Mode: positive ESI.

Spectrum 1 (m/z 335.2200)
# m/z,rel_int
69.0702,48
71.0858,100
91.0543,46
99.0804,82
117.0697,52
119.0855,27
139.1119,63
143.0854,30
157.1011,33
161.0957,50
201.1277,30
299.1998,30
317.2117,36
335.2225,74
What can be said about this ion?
The ion is C20H31O4+. Estimated probability 1.00. RT 255 s.
Structure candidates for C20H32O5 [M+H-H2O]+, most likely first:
- 15-keto-PGF2alpha (LMFA03010026), CCCCCC(=O)C=CC1C(O)CC(O)C1CC=CCCCC(=O)O: 20%
- other: 80%

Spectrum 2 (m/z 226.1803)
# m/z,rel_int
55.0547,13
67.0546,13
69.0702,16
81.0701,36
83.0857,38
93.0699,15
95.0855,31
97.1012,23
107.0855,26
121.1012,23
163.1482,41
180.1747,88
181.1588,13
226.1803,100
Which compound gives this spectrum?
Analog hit: FA 13:1;O2 | [M+H-H2O]+ | delta -0.9840 | +HN -O. That gives C13H24NO2+. Reads as O replaced by NH (such as acid to amide). The formula is firmer than the structure. RT 257 s.

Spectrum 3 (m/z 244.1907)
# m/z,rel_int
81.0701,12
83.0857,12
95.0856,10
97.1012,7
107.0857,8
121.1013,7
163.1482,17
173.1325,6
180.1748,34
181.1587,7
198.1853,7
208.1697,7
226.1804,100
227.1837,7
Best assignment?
Likely formula C13H25NO3 ([M+H]+, ion C13H26NO3+). Class: Fatty Acyls. Estimated probability 0.99. RT 257 s.
Structure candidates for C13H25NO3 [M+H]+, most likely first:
- 13-amino-13-oxotridecanoic acid, NC(=O)CCCCCCCCCCCC(=O)O (in silico): 21%
- other: 79%

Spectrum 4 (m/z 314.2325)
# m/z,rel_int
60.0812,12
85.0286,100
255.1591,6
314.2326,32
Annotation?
acylcarnitine; CAR 10:1; C17H31NO4; [M+H]+. The chain is known only by its carbons and double bonds. RT 261 s.

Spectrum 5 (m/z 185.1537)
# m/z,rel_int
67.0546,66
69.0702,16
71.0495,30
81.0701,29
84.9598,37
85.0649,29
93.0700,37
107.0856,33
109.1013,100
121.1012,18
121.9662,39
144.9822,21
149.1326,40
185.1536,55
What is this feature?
The ion is C11H21O2+. Estimated probability 1.00. RT 261 s.
Structure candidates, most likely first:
- undecane-2,10-dione, CC(=O)CCCCCCCC(C)=O as [M+H]+: 11%
- 4,6-dihydroxy-9-methyldecan-2-one, CC(=O)CC(O)CC(O)CCC(C)C as [M+H-H2O]+: 4%
- other: 85%

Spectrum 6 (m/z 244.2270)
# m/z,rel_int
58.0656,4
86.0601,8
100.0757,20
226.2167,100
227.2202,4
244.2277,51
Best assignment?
Likely formula C14H29NO2 ([M+H]+, ion C14H30NO2+). Estimated probability 0.95. RT 264 s.

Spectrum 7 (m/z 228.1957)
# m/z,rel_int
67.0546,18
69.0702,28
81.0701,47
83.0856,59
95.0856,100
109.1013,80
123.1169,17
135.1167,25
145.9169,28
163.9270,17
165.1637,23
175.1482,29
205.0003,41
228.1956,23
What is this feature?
The ion is C13H26NO2+. Estimated probability 1.00. RT 265 s.

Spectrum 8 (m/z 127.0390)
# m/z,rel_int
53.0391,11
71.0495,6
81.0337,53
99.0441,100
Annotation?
The ion is C6H7O3+. Estimated probability 1.00. RT 265 s.

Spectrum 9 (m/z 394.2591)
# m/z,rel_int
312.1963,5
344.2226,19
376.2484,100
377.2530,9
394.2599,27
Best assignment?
Likely formula C22H35NO5 ([M+H]+, ion C22H36NO5+). Estimated probability 0.99. RT 268 s.

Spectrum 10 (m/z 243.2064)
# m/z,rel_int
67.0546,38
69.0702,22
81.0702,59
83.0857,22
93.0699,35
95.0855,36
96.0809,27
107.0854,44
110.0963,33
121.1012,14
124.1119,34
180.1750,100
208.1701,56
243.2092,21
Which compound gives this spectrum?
Likely formula C13H23NO2 ([M+NH4]+, ion C13H27N2O2+). Estimated probability 0.73. RT 271 s.
Structure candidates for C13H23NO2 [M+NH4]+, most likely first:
- 12-cyanododecanoic acid, N#CCCCCCCCCCCCC(=O)O: 32%
- other: 68%

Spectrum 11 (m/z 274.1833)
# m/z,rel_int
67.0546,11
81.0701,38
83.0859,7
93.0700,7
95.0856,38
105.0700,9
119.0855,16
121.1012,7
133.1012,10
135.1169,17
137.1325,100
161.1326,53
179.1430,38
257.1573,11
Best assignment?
The ion is C14H28NO2S+. Estimated probability 0.96. RT 271 s.

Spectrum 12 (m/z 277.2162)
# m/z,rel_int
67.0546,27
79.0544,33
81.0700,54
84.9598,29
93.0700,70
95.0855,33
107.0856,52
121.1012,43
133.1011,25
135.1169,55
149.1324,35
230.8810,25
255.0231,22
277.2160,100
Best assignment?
The ion is C18H29O2+. Class: Fatty Acyls. Estimated probability 1.00. RT 273 s.

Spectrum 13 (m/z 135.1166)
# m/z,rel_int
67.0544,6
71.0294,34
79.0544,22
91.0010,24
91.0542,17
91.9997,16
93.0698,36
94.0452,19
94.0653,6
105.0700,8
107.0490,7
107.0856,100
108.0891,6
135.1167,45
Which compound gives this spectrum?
The ion is C10H15+. Estimated probability 0.99. RT 280 s.

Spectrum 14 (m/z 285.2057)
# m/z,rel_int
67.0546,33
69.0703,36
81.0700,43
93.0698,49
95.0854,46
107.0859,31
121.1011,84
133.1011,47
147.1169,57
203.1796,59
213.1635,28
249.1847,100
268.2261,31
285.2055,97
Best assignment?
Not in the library, but it fragments like Nephromopsic acid (CCCCCCCCCCCCCC1OC(=O)C(C)C1C(=O)O) offset by -42.0470 = -C3H6. So [M+H]+ of C16H28O4. Suggests C3H6 fewer (shorter chain). Treat the relationship as a lead only. RT 285 s.

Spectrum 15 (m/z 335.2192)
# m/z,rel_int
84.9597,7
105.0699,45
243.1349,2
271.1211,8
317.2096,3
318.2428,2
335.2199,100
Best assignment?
Likely formula C18H32O4 ([M+Na]+, ion C18H32NaO4+). Estimated probability 0.94. RT 285 s.

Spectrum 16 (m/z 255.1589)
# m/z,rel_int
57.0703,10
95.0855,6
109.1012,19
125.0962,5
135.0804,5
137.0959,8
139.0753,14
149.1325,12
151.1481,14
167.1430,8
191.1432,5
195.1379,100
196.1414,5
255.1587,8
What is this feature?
The ion is C14H23O4+. Estimated probability 0.99. RT 287 s.

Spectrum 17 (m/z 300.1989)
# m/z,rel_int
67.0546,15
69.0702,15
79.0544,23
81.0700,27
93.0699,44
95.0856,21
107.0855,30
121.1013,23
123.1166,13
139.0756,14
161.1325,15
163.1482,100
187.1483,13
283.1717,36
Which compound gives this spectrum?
The ion is C16H30NO2S+. Estimated probability 0.93. RT 293 s.

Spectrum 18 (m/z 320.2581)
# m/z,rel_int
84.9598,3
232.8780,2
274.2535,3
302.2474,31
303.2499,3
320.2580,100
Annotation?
Likely formula C20H33NO2 ([M+H]+, ion C20H34NO2+). Estimated probability 0.98. RT 296 s.

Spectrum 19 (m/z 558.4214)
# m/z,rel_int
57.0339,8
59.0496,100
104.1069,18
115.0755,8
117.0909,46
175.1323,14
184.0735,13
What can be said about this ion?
PPG (9), CC(O)COC(C)COC(C)COC(C)COC(C)COC(C)COC(C)COC(C)COC(C)CO; C27H56O10, [M+NH4]+. No standard was run. Class: Organooxygen compounds. Estimated probability 0.91. RT 298 s.
Structure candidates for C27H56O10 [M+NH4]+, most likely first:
- PPG (9), CC(O)COC(C)COC(C)COC(C)COC(C)COC(C)COC(C)COC(C)COC(C)CO: 91%
- other: 9%

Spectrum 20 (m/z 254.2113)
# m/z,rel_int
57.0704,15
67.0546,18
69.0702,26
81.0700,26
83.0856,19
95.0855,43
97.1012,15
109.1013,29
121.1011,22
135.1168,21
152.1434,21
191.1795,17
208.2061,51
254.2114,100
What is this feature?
The ion is C15H28NO2+. Estimated probability 0.99. RT 299 s.

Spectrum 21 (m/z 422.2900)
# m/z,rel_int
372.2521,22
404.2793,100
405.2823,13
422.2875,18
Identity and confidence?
Likely formula C24H39NO5 ([M+H]+, ion C24H40NO5+). Estimated probability 0.99. RT 303 s.

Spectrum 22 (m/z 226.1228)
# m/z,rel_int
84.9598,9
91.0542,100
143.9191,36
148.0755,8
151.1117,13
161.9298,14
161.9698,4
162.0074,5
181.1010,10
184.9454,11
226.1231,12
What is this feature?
The ion is C15H16NO+. Estimated probability 1.00. RT 303 s.

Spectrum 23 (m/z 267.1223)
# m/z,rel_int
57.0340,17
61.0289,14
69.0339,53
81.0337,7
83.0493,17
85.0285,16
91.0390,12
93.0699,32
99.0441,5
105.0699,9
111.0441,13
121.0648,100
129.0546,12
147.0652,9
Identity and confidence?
The ion is C14H19O5+. Estimated probability 1.00. RT 305 s.
Structure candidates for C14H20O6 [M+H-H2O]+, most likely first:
- Cc1ccc(C2OC(CO)C(O)C(C(O)CO)O2)cc1: 6%
- Cc1ccc(C2OCC(O)C(C(O)C(O)CO)O2)cc1: 6%
- other: 88%

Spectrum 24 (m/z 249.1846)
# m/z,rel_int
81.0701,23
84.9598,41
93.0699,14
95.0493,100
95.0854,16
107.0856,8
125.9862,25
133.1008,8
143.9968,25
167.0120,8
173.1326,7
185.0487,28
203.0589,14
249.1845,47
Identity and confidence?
The ion is C16H25O2+. Estimated probability 0.93. RT 308 s.

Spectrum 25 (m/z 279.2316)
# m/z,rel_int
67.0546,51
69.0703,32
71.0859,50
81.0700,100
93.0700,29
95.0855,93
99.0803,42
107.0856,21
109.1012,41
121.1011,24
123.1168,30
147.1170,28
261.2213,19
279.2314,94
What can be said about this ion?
The ion is C18H31O2+. Class: Fatty Acyls. Estimated probability 1.00. RT 308 s.

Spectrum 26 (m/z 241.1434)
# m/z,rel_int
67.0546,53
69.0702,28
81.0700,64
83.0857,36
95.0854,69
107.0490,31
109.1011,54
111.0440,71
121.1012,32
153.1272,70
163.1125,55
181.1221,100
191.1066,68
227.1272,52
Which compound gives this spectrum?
The ion is C13H21O4+. Estimated probability 0.99. RT 309 s.
Structure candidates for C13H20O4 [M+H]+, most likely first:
- methyl 7-(3-hydroxy-5-oxocyclopenten-1-yl)heptanoate, COC(=O)CCCCCCC1=CC(O)CC1=O: 9%
- methyl 7-(2,5-dioxocyclopentyl)heptanoate, COC(=O)CCCCCCC1C(=O)CCC1=O: 9%
- methyl 7-(2-methyl-5-oxo-2H-furan-4-yl)heptanoate, COC(=O)CCCCCCC1=CC(C)OC1=O: 4%
- methyl 7-(4-hydroxy-5-oxocyclopenten-1-yl)heptanoate, COC(=O)CCCCCCC1=CCC(O)C1=O: 4%
- other: 74%

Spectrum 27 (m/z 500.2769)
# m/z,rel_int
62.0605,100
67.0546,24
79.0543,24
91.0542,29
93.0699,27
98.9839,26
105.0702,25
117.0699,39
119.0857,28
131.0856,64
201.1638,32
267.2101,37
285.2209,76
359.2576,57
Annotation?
Fragments are those of a lysophosphatidylethanolamine. Mass fits LPE 20:5, C25H42NO7P, as [M+H]+. RT 311 s.

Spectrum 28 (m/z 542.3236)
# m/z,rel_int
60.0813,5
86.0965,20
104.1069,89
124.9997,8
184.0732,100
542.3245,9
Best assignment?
Lipid: LPC 20:5 (C28H48NO7P, [M+H]+). The chain is known only by its carbons and double bonds. RT 313 s.

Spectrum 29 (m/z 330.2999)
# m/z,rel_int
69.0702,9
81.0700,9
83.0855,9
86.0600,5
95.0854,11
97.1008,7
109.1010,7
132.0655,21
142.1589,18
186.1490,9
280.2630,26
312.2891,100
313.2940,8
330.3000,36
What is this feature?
Likely formula C19H39NO3 ([M+H]+, ion C19H40NO3+). Estimated probability 0.88. RT 313 s.
Structure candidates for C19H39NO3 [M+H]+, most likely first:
- CCCCCCCCC(N)C(O)CCCCCCCC(=O)OC (in silico): 6%
- methyl 9-amino-10-hydroxyoctadecanoate, CCCCCCCCC(O)C(N)CCCCCCCC(=O)OC: 6%
- other: 88%

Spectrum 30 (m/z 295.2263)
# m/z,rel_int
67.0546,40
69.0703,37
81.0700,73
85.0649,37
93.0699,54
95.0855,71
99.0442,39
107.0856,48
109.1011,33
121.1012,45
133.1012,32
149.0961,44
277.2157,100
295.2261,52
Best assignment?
The ion is C18H31O3+. Estimated probability 1.00. RT 314 s.

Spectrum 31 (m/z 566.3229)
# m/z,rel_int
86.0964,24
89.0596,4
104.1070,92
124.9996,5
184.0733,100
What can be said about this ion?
The ion is C28H50NNaO7P+. Estimated probability 0.98. RT 314 s.

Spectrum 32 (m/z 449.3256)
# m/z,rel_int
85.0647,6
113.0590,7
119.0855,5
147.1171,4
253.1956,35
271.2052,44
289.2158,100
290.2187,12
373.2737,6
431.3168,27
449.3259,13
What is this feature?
The ion is C27H45O5+. Estimated probability 1.00. RT 314 s.

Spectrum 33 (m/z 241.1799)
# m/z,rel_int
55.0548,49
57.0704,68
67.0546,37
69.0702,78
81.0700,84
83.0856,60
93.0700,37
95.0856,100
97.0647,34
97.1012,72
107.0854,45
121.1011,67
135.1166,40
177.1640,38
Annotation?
The ion is C14H25O3+. Estimated probability 1.00. RT 315 s.

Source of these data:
Sample origin: Mus musculus
Mass spectrometer: Q Exactive
This injection: material: serum; extract: methanol-water (4:1); method: C18 reverse phase, positive mode, Q Exactive; strain: C57BL/6N; treatment: sleep deprivation
Title: ONR Primary - plasma
Accession: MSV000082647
